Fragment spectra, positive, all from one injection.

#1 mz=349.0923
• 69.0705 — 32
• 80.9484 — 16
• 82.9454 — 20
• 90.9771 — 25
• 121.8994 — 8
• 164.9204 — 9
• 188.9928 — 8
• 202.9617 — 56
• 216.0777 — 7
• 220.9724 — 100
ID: The ion is C15H19ClN2NaO4+. Another ion of the same compound would help confirm this. Eluted at 158 s.
Peaks:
- 69.0705 C5H9+
- 188.9928 C5H7ClNaO4+
- 220.9724 C7H3ClN2NaO3+

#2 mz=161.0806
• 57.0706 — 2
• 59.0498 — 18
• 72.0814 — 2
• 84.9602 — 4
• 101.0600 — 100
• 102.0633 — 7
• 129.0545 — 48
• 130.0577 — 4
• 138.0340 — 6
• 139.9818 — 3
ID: Likely formula C7H12O4 ([M+H]+, ion C7H13O4+). Eluted at 163 s.
Peaks:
- 59.0498 C3H7O+
- 101.0600 C5H9O2+ (loss of C2H4O2)
- 129.0545 C6H9O3+ (loss of CH4O)
Ranked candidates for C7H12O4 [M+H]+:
- Dimethyl glutarate, COC(=O)CCCC(=O)OC: 0.37
- Methyl hexanedioate, COC(=O)CCCCC(=O)O: 0.04
- dimethyl 2-methylbutanedioate, COC(=O)CC(C)C(=O)OC: 0.03
- other: 0.56

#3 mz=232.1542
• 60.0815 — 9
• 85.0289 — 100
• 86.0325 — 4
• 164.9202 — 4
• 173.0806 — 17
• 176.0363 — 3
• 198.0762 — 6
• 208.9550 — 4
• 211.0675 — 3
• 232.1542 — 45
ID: Level 3: CAR 4:0 | C11H21NO4 | [M+H]+. Eluted at 36 s.
Peaks:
- 60.0815 C3H10N+
- 85.0289 C4H5O2+
- 173.0806 C8H13O4+ (loss of C3H9N)
- 232.1542 C11H22NO4+ (precursor)

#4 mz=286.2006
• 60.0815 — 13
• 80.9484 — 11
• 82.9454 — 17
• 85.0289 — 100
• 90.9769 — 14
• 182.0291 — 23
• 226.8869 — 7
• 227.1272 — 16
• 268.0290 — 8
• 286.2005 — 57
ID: acylcarnitine; CAR 8:1; C15H27NO4; [M+H]+. Eluted at 189 s.
Peaks:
- 60.0815 C3H10N+
- 85.0289 C4H5O2+
- 227.1272 C12H19O4+ (loss of C3H9N)
- 286.2005 C15H28NO4+ (precursor)

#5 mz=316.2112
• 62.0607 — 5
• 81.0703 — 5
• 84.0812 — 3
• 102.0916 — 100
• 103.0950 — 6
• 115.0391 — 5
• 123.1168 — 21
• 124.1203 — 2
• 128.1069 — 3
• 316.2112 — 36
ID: Likely formula C16H29NO5 ([M+H]+, ion C16H30NO5+). Eluted at 124 s.
Peaks:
- 62.0607 C2H8NO+
- 81.0703 C6H9+
- 102.0916 C5H12NO+
- 115.0391 C5H7O3+
- 123.1168 C9H15+
- 316.2112 C16H30NO5+ (precursor)
Ranked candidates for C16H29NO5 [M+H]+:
- COC(=O)CCC(=O)OCCN1C(C)(C)CC(O)CC1(C)C: 0.11
- CC1(C)CC(OC(=O)CCCC(=O)O)CC(C)(C)N1CCO (in silico): 0.03
- COC(=O)CCC(=O)OC1CC(C)(C)N(CCO)C(C)(C)C1 (in silico): 0.03
- other: 0.83

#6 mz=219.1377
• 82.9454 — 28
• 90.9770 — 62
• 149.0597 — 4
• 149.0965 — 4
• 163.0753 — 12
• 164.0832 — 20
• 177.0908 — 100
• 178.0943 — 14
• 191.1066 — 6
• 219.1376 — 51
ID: The ion is C14H19O2+. May be an in-source fragment. Eluted at 177 s.
Peaks:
- 149.0597 C9H9O2+ (loss of C5H10)
- 163.0753 C10H11O2+ (loss of C4H8)
- 164.0832 C10H12O2+•
- 177.0908 C11H13O2+ (loss of C3H6)
- 191.1066 C12H15O2+ (loss of C2H4)
- 219.1376 C14H19O2+ (precursor)

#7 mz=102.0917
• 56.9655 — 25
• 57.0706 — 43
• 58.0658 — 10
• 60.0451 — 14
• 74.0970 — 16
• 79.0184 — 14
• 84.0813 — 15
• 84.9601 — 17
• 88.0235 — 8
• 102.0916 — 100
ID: The ion is C5H12NO+. Eluted at 43 s.
Peaks:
- 57.0706 C4H9+ (loss of CH3NO)
- 58.0658 C3H8N+ (loss of C2H4O)
- 60.0451 C2H6NO+ (loss of C3H6)
- 74.0970 C4H12N+ (loss of CO)
- 84.0813 C5H10N+ (loss of H2O)
- 102.0916 C5H12NO+ (precursor)

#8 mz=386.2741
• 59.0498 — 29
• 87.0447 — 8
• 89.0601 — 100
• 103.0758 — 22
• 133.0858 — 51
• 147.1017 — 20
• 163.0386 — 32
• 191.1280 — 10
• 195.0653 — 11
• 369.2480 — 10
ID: Likely formula C17H36O8 ([M+NH4]+, ion C17H40NO8+). Eluted at 168 s.
Peaks:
- 59.0498 C3H7O+
- 87.0447 C4H7O2+
- 89.0601 C4H9O2+
- 103.0758 C5H11O2+
- 133.0858 C6H13O3+
- 147.1017 C7H15O3+
- 191.1280 C9H19O4+
- 369.2480 C17H37O8+ (loss of NH3)

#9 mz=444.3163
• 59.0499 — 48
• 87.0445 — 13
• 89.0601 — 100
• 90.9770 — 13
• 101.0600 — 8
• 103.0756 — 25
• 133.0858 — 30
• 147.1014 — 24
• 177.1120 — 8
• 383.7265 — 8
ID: Likely formula C20H42O9 ([M+NH4]+, ion C20H46NO9+). Eluted at 183 s.
Peaks:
- 59.0499 C3H7O+
- 87.0445 C4H7O2+
- 89.0601 C4H9O2+
- 101.0600 C5H9O2+
- 103.0756 C5H11O2+
- 133.0858 C6H13O3+
- 147.1014 C7H15O3+
- 177.1120 C8H17O4+

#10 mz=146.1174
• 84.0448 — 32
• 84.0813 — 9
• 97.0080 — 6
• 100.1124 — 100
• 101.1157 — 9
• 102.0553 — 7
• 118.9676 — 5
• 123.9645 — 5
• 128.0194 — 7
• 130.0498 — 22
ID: The ion is C7H16NO2+. Eluted at 44 s.
Peaks:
- 84.0448 C4H6NO+ (loss of C3H10O)
- 84.0813 C5H10N+ (loss of C2H6O2)
- 100.1124 C6H14N+ (loss of CH2O2)
- 102.0553 C4H8NO2+ (loss of C3H8)

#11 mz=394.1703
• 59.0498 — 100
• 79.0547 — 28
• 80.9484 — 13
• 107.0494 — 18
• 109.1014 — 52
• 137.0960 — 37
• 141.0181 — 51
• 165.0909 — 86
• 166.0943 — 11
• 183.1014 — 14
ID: Likely formula C16H24O10 ([M+NH4]+, ion C16H28NO10+). Eluted at 124 s.
Peaks:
- 59.0498 C3H7O+
- 79.0547 C6H7+
- 107.0494 C7H7O+
- 109.1014 C8H13+
- 137.0960 C9H13O+
- 141.0181 C6H5O4+
- 165.0909 C10H13O2+
- 183.1014 C10H15O3+

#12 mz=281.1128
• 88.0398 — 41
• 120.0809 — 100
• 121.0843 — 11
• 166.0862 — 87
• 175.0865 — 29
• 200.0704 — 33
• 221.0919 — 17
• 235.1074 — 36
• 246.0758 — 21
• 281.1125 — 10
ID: C13H16N2O5, seen as [M+H]+. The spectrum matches Asp-Phe, NC(CC(=O)O)C(O)=NC(Cc1ccccc1)C(=O)O (MSI level 2). A positional isomer or stereoisomer could give the same spectrum. Eluted at 64 s.
Peaks:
- 88.0398 C3H6NO2+
- 120.0809 C8H10N+ phenylalanine immonium
- 166.0862 C9H12NO2+
- 175.0865 C10H11N2O+
- 200.0704 C12H10NO2+ (loss of CH7NO3)
- 221.0919 C11H13N2O3+ (piece *C(N)C(O)=NC(Cc1ccccc1)C(=O)O)
- 235.1074 C12H15N2O3+ (loss of CH2O2)
- 246.0758 C13H12NO4+ (loss of H2O + NH3)
- 281.1125 C13H17N2O5+ (precursor)

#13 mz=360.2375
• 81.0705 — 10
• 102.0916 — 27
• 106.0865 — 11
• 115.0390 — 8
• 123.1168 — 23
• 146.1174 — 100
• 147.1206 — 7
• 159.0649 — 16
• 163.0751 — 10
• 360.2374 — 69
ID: Likely formula C18H33NO6 ([M+H]+, ion C18H34NO6+). Eluted at 143 s.
Peaks:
- 81.0705 C6H9+
- 102.0916 C5H12NO+
- 106.0865 C4H12NO2+
- 115.0390 C5H7O3+
- 123.1168 C9H15+
- 146.1174 C7H16NO2+
- 159.0649 C7H11O4+
- 163.0751 C10H11O2+
- 360.2374 C18H34NO6+ (precursor)
Ranked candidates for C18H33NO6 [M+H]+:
- COC(=O)CCC(=O)OC1CC(C)(C)N(OCC(C)(C)O)C(C)(C)C1: 0.04
- CC(C)(O)CON1C(C)(C)CC(OC(=O)CCCC(=O)O)CC1(C)C: 0.03
- CC1(C)CC(O)CC(C)(C)N1CCOCCOC(=O)CCCC(=O)O (in silico): 0.03
- other: 0.90

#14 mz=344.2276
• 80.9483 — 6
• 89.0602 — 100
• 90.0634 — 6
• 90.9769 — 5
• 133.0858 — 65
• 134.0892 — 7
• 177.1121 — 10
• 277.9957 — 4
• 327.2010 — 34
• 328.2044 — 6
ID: heptaethylene glycol, OCCOCCOCCOCCOCCOCCOCCO; C14H30O8, [M+NH4]+. No standard was run. Likely class: Organooxygen compounds. Eluted at 130 s.
Peaks:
- 89.0602 C4H9O2+ (piece *CCOCCO)
- 133.0858 C6H13O3+ (piece *CCOCCOCCO)
- 177.1121 C8H17O4+ (piece *CCOCCOCCOCCO)
- 327.2010 C14H31O8+ (loss of NH3)
Ranked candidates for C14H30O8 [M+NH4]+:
- heptaethylene glycol, OCCOCCOCCOCCOCCOCCOCCO: 0.95
- other: 0.05

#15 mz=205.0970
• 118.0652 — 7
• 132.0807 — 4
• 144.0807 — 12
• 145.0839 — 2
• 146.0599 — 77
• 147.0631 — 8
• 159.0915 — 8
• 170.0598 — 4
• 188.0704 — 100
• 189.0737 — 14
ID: Neutral formula C11H12N2O2 ([M+H]+); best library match Tryptophan, SMILES NC(Cc1c[nH]c2ccccc12)C(=O)O. The isomer O=C(O)CNCc1c[nH]c2ccccc12 fits about as well. Eluted at 59 s.
Peaks:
- 118.0652 C8H8N+ (loss of C3H5NO2)
- 132.0807 C9H10N+ (loss of C2H3NO2)
- 144.0807 C10H10N+ (loss of CH3NO2)
- 146.0599 C9H8NO+ (loss of C2H5NO)
- 159.0915 C10H11N2+ (loss of CH2O2)
- 170.0598 C11H8NO+ (loss of H2O + NH3)
- 188.0704 C11H10NO2+ (loss of NH3)

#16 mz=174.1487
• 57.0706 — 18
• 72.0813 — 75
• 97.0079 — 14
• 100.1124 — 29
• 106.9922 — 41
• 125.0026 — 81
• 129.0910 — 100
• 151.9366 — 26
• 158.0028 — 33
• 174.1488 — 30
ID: Likely formula C9H19NO2 ([M+H]+, ion C9H20NO2+). Eluted at 69 s.
Peaks:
- 57.0706 C4H9+
- 72.0813 C4H10N+
- 100.1124 C6H14N+ (loss of C3H6O2)
- 129.0910 C7H13O2+ (loss of C2H7N)
- 174.1488 C9H20NO2+ (precursor)

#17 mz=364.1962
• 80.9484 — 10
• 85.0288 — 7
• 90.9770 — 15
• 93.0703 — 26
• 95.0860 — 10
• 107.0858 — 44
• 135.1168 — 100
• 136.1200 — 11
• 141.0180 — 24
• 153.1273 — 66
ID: Likely formula C16H26O8 ([M+NH4]+, ion C16H30NO8+). Eluted at 180 s.
Peaks:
- 85.0288 C4H5O2+
- 93.0703 C7H9+
- 95.0860 C7H11+
- 107.0858 C8H11+
- 135.1168 C10H15+
- 141.0180 C6H5O4+
- 153.1273 C10H17O+

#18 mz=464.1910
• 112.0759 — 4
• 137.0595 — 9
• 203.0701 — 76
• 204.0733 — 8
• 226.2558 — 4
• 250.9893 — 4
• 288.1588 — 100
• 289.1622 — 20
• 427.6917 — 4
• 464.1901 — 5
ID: Likely formula C23H29NO9 ([M+H]+, ion C23H30NO9+). Eluted at 200 s.
Peaks:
- 112.0759 C6H10NO+
- 137.0595 C8H9O2+
- 203.0701 C12H11O3+
- 288.1588 C17H22NO3+
- 464.1901 C23H30NO9+ (precursor)
Ranked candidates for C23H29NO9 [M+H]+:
- COc1cc(C=CC=CC(=O)N2CCCCC2)ccc1OC1OC(C(=O)O)C(O)C(O)C1O (in silico): 0.20
- other: 0.80

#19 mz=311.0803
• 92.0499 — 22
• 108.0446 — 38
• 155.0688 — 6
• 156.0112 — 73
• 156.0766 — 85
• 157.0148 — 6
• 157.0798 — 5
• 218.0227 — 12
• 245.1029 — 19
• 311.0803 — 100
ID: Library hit: Sulfadimethoxine; C12H14N4O4S; [M+H]+; COc1cc(NS(=O)(=O)c2ccc(N)cc2)nc(OC)n1. Ambiguous: Sulfadoxine (COc1ncnc(NS(=O)(=O)c2ccc(N)cc2)c1OC) fits too. Eluted at 201 s.
Peaks:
- 92.0499 C6H6N+
- 108.0446 C6H6NO+
- 156.0112 C6H6NO2S+
- 156.0766 C6H10N3O2+
- 218.0227 C6H8N3O4S+ (loss of C6H7N)
- 245.1029 C12H13N4O2+ (loss of H2O2S)
- 311.0803 C12H15N4O4S+ (precursor)

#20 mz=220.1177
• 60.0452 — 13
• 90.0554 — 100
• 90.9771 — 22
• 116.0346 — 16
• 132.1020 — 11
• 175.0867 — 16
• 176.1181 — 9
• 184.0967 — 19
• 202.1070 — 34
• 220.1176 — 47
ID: C9H17NO5, [M+H]+: pantothenic acid or an isomer (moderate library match). CC(C)(CO)C(O)C(=O)NCCC(=O)O. Eluted at 34 s.
Peaks:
- 90.0554 C3H8NO2+
- 116.0346 C4H6NO3+
- 184.0967 C9H14NO3+ (loss of 2 H2O)
- 202.1070 C9H16NO4+ (loss of H2O)
- 220.1176 C9H18NO5+ (precursor)

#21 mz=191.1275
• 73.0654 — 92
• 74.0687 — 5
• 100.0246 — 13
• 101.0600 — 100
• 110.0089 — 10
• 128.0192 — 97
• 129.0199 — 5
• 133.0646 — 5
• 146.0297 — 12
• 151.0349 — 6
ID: Likely formula C9H18O4 ([M+H]+, ion C9H19O4+). Eluted at 183 s.
Peaks:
- 73.0654 C4H9O+
- 101.0600 C5H9O2+ (loss of C4H10O2)
Ranked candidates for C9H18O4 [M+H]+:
- 1-(1-methoxypropan-2-yloxy)propan-2-yl acetate, COCC(C)OCC(C)OC(C)=O: 0.35
- other: 0.65

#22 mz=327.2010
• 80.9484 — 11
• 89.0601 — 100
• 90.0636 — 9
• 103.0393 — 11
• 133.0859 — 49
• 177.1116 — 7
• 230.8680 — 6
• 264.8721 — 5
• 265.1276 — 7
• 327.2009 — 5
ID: heptaethylene glycol, OCCOCCOCCOCCOCCOCCOCCO; C14H30O8, [M+H]+. No standard was run. Likely class: Organooxygen compounds. Eluted at 131 s.
Peaks:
- 89.0601 C4H9O2+ (piece *CCOCCO)
- 103.0393 C4H7O3+
- 133.0859 C6H13O3+ (piece *CCOCCOCCO)
- 177.1116 C8H17O4+ (piece *CCOCCOCCOCCO)
- 265.1276 C11H21O7+ (loss of C3H10O)
- 327.2009 C14H31O8+ (precursor)
Ranked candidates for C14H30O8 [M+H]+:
- heptaethylene glycol, OCCOCCOCCOCCOCCOCCOCCO: 0.92
- other: 0.08

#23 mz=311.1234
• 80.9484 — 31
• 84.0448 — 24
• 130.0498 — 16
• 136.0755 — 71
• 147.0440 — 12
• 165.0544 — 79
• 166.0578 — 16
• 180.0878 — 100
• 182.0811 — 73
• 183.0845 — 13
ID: Glutamyltyrosine, NC(CCC(=O)NC(Cc1ccc(O)cc1)C(=O)O)C(=O)O; C14H18N2O6, [M+H]+. No standard was run. Likely class: Carboxylic acids and derivatives. Eluted at 35 s.
Peaks:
- 84.0448 C4H6NO+
- 130.0498 C5H8NO3+ (piece *C(=O)CCC(N)C(=O)O)
- 136.0755 C8H10NO+ tyrosine immonium
- 147.0440 C9H7O2+
- 165.0544 C9H9O3+ (piece *C(Cc1ccc(O)cc1)C(=O)O)
- 180.0878 C6H14NO5+
- 182.0811 C9H12NO3+ (piece *NC(Cc1ccc(O)cc1)C(=O)O)
Ranked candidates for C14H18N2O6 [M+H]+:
- Glutamyltyrosine, NC(CCC(=O)NC(Cc1ccc(O)cc1)C(=O)O)C(=O)O: 0.90
- other: 0.10

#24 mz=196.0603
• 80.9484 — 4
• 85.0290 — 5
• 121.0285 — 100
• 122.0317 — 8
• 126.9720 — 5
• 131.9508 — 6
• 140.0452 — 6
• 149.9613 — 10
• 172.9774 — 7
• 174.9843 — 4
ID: The ion is C9H10NO4+. Eluted at 56 s.
Peaks:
- 85.0290 C4H5O2+
- 121.0285 C7H5O2+ (loss of C2H5NO2)

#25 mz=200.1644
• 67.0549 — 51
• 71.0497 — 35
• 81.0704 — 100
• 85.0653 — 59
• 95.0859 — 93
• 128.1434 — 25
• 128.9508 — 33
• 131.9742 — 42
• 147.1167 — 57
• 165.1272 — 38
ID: The ion is C11H22NO2+. Eluted at 209 s.
Peaks:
- 67.0549 C5H7+
- 71.0497 C4H7O+
- 81.0704 C6H9+
- 85.0653 C5H9O+
- 95.0859 C7H11+
- 147.1167 C11H15+ (loss of 2 H2O + NH3)
- 165.1272 C11H17O+ (loss of H2O + NH3)

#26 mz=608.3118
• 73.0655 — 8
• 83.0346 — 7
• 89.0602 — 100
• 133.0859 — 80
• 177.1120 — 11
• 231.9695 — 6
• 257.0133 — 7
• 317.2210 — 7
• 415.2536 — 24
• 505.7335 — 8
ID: Likely formula C24H46O16 ([M+NH4]+, ion C24H50NO16+). Eluted at 144 s.
Peaks:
- 73.0655 C4H9O+
- 89.0602 C4H9O2+
- 133.0859 C6H13O3+
- 177.1120 C8H17O4+
- 257.0133 C6H9O11+
- 415.2536 C18H39O10+
Ranked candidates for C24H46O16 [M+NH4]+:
- O=C(O)C1OC(OCCOCCOCCOCCOCCOCCOCCOCCOCCO)C(O)C(O)C1O (in silico): 0.12
- other: 0.88

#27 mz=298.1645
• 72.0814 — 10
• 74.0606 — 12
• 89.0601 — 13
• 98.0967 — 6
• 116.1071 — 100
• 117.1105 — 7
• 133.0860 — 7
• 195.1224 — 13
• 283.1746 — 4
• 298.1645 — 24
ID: Likely formula C15H23NO5 ([M+H]+, ion C15H24NO5+). Eluted at 129 s.
Peaks:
- 72.0814 C4H10N+
- 74.0606 C3H8NO+
- 89.0601 C4H9O2+
- 98.0967 C6H12N+
- 116.1071 C6H14NO+
- 133.0860 C6H13O3+
- 195.1224 C8H19O5+
- 298.1645 C15H24NO5+ (precursor)
Ranked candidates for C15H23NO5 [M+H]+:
- COc1cc(C=O)cc(OC)c1OCC(O)CNC(C)C (in silico): 0.11
- COC(=O)c1ccc(OCC(O)CNC(C)C)c(OC)c1: 0.03
- other: 0.86

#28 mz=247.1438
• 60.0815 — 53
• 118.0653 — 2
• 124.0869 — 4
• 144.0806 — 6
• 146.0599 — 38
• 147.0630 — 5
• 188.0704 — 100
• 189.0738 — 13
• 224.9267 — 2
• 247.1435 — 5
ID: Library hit: Hypaphorine; C14H18N2O2; [M+H]+; C[N+](C)(C)C(Cc1c[nH]c2ccccc12)C(=O)[O-]. Eluted at 94 s.
Peaks:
- 60.0815 C3H10N+ protonated trimethylamine
- 118.0653 C8H8N+ (piece *c1c[nH]c2ccccc12)
- 144.0806 C10H10N+
- 146.0599 C9H8NO+
- 188.0704 C11H10NO2+ (loss of C3H9N)
- 247.1435 C14H19N2O2+ (precursor)

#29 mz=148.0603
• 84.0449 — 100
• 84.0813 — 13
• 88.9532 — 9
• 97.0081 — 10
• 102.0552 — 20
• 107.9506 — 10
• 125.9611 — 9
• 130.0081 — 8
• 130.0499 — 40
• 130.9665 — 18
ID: glutamic acid, NC(CCC(=O)O)C(=O)O; C5H9NO4, [M+H]+. No standard was run. Likely class: Carboxylic acids and derivatives. Eluted at 35 s.
Peaks:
- 84.0449 C4H6NO+ (loss of CH2O2 + H2O)
- 102.0552 C4H8NO2+ (loss of CH2O2)
- 130.0499 C5H8NO3+ (loss of H2O)
Ranked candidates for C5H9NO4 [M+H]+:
- glutamic acid, NC(CCC(=O)O)C(=O)O: 0.93
- other: 0.07

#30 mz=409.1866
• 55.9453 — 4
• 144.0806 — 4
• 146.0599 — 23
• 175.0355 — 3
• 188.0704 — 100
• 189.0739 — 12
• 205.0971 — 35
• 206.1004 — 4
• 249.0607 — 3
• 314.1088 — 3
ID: The ion is C22H25N4O4+. Likely class: Indoles and derivatives. Eluted at 61 s.
Peaks:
- 146.0599 C9H8NO+
- 188.0704 C11H10NO2+
- 205.0971 C11H13N2O2+
Ranked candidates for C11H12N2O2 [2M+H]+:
- Tryptophan, NC(Cc1c[nH]c2ccccc12)C(=O)O: 0.30
- other: 0.70

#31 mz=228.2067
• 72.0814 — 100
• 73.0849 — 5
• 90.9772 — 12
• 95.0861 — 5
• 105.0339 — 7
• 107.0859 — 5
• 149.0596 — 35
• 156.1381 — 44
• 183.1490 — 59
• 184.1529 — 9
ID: The ion is C12H26N3O+. Eluted at 190 s.
Peaks:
- 72.0814 C4H10N+
- 95.0861 C7H11+
- 105.0339 C7H5O+
- 107.0859 C8H11+
- 156.1381 C9H18NO+ (loss of C3H8N2)
- 183.1490 C10H19N2O+ (loss of C2H7N)

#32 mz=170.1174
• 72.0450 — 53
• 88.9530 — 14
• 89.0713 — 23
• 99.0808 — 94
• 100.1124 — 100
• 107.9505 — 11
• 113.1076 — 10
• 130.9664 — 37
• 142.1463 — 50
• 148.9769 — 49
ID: Likely formula C9H15NO2 ([M+H]+, ion C9H16NO2+). Eluted at 120 s.
Peaks:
- 72.0450 C3H6NO+ (loss of C6H10O)
- 99.0808 C6H11O+ (loss of C3H5NO)
- 100.1124 C6H14N+ (loss of C3H2O2)
Ranked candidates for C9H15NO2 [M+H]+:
- Diacetone acrylamide, C=CC(=O)NC(C)(C)CC(C)=O: 0.24
- N-prop-2-enoylhexanamide, C=CC(=O)NC(=O)CCCCC: 0.05
- other: 0.71

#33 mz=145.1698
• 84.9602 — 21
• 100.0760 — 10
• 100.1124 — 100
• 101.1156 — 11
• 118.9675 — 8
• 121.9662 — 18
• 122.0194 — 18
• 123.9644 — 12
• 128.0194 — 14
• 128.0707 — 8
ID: Likely formula C8H20N2 ([M+H]+, ion C8H21N2+). Eluted at 57 s.
Peaks:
- 100.1124 C6H14N+ (loss of C2H7N)

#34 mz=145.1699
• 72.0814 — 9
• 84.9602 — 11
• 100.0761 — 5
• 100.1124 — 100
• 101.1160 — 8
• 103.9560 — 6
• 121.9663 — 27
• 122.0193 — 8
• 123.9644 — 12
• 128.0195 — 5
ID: Likely formula C8H20N2 ([M+H]+, ion C8H21N2+). Likely class: Organonitrogen compounds. Eluted at 139 s.
Peaks:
- 72.0814 C4H10N+ (loss of C4H11N)
- 100.1124 C6H14N+ (loss of C2H7N)
Ranked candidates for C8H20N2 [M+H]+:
- N,N'-diethylbutane-1,4-diamine, CCNCCCCNCC: 0.27
- other: 0.73

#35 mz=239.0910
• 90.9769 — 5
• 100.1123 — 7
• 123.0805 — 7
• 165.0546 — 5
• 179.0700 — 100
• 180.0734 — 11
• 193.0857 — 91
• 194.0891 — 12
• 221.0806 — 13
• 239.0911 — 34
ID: Likely formula C12H14O5 ([M+H]+, ion C12H15O5+). Eluted at 171 s.
Peaks:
- 123.0805 C8H11O+
- 165.0546 C9H9O3+ (loss of C3H6O2)
- 179.0700 C10H11O3+ (loss of C2H4O2)
- 193.0857 C11H13O3+ (loss of CH2O2)
- 221.0806 C12H13O4+ (loss of H2O)
- 239.0911 C12H15O5+ (precursor)
Ranked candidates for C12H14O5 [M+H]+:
- 3-carboxy-4-methyl-5-propylene-2-furanpropanoic acid, CC=Cc1oc(CCC(=O)O)c(C(=O)O)c1C: 0.20
- 3,4-dimethyl-5-carboxyethyl-2-furanacrylic acid, Cc1c(C=CC(=O)O)oc(CCC(=O)O)c1C: 0.14
- CC1=CC(=O)C(CC(=O)O)(CC(=O)O)C(C)=C1: 0.04
- CC1=CC=C(C)C(CC(=O)O)(CC(=O)O)C1=O: 0.03
- other: 0.59

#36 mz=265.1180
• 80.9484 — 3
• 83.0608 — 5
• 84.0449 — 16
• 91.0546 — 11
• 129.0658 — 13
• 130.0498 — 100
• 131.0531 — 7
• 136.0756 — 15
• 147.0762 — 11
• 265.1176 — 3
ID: C13H16N2O4, seen as [M+H]+. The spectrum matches Phenylacetylglutamine, NC(=O)CCC(NC(=O)Cc1ccccc1)C(=O)O (MSI level 2). A positional isomer or stereoisomer could give the same spectrum. Eluted at 113 s.
Peaks:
- 83.0608 C4H7N2+
- 84.0449 C4H6NO+
- 91.0546 C7H7+ benzyl/tropylium
- 129.0658 C5H9N2O2+
- 130.0498 C5H8NO3+ (piece *C(CCC(N)=O)C(=O)O)
- 136.0756 C8H10NO+ (piece *NC(=O)Cc1ccccc1)
- 147.0762 C5H11N2O3+ (piece *NC(CCC(N)=O)C(=O)O)
- 265.1176 C13H17N2O4+ (precursor)

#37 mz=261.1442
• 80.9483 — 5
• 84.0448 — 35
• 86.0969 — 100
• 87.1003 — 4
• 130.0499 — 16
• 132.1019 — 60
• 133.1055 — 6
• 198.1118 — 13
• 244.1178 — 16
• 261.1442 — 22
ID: Neutral formula C11H20N2O5 ([M+H]+); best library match gamma-Glutamylleucine, SMILES CC(C)CC(N=C(O)CCC(N)C(=O)O)C(=O)O. Isomers are not excluded. Eluted at 67 s.
Peaks:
- 84.0448 C4H6NO+
- 86.0969 C5H12N+
- 130.0499 C5H8NO3+
- 132.1019 C6H14NO2+
- 198.1118 C10H16NO3+ (loss of CH5NO2)
- 244.1178 C11H18NO5+ (loss of NH3)
- 261.1442 C11H21N2O5+ (precursor)

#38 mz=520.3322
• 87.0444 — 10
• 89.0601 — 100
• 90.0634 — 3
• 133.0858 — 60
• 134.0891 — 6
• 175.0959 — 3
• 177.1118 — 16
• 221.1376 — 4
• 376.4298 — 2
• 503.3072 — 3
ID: [M+NH4]+, C22H46O12, OCCOCCOCCOCCOCCOCCOCCOCCOCCOCCOCCO, undecaethylene glycol [level 2]. Eluted at 159 s.
Peaks:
- 87.0444 C4H7O2+
- 89.0601 C4H9O2+ (piece *CCOCCO)
- 133.0858 C6H13O3+ (piece *CCOCCOCCO)
- 175.0959 C8H15O4+
- 177.1118 C8H17O4+ (piece *CCOCCOCCOCCO)
- 221.1376 C10H21O5+ (piece *CCOCCOCCOCCOCCO)
- 503.3072 C22H47O12+ (loss of NH3)

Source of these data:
Organism or sample type: Homo sapiens
Instrument: Q Exactive
Sample: material: blood plasma
Project: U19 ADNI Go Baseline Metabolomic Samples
